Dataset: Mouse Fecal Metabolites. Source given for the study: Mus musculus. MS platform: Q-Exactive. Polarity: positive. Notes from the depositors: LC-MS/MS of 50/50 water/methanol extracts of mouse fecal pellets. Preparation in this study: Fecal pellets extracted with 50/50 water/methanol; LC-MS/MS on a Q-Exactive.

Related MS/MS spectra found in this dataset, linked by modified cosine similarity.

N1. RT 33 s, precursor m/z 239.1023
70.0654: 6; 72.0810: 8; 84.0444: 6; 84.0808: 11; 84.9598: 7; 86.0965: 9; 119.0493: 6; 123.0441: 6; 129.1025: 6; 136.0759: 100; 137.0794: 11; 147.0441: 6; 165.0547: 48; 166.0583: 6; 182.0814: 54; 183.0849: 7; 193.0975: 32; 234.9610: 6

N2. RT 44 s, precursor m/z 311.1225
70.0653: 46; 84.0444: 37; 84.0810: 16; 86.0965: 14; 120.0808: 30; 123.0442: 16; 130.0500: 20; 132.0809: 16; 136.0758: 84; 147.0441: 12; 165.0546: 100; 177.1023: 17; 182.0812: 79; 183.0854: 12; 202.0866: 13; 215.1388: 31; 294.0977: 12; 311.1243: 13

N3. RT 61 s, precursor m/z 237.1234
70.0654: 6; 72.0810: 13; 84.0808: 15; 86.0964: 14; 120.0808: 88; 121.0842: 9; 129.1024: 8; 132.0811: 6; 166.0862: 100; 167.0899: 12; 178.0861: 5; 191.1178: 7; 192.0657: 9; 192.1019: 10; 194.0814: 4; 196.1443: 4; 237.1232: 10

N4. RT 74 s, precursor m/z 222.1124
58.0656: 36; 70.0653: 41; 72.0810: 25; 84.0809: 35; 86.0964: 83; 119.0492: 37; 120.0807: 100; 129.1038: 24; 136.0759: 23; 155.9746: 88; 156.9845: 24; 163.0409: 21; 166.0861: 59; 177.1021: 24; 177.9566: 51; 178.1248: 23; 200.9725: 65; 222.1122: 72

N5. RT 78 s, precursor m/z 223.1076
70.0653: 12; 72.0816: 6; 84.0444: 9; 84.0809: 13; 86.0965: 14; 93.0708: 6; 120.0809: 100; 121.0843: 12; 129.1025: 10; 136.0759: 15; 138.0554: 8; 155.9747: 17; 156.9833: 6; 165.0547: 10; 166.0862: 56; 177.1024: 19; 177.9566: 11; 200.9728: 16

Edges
N1 - N5: 15.9947 (+O)
N2 - N1: 72.0202 (+C3H4O2)
N5 - N4: 0.9952 (+N -CH)
N3 - N5: 14.0157 (+CH2)

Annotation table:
N1: Losses: CH2O2 (formic acid (or H2O + CO)) to 193.0975. Marker ions: 136.0759 tyrosine immonium. Level 3: C11H14N2O4 | [M+H]+ | Gly-Tyr or isomer | O=C(O)C(Cc1ccc(O)cc1)NC(=O)CN. Compound class: Carboxylic acids and derivatives.
N5: C11H14N2O3, [M+H]+: Glycyl-L-phenylalanine or an isomer (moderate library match). NCC(=O)NC(Cc1ccccc1)C(=O)O
N2: [M+H]+ of C14H18N2O6. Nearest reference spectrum Glutamyltyrosine, NC(CCC(O)=NC(Cc1ccc(O)cc1)C(=O)O)C(=O)O; the fit is partial, so an isomer is as likely. Alternative with the same formula: alpha-Glutamyl-Tyrosine (NC(CCC(=O)O)C(=O)NC(Cc1ccc(O)cc1)C(=O)O). Belongs to Organic acids and derivatives / Carboxylic acids and derivatives.
N4: Ion C12H16NO3+, likely [M+H]+ of C12H15NO3; structure open.
N3: Assigned ions: 166.0862 C9H12NO2+, 120.0808 C8H10N+, 86.0964 C5H12N+, 84.0808 C5H10N+. Ion C12H17N2O3+, likely [M+H]+ of C12H16N2O3; structure open. Likely class: Carboxylic acids and derivatives. Estimated probability 0.98.
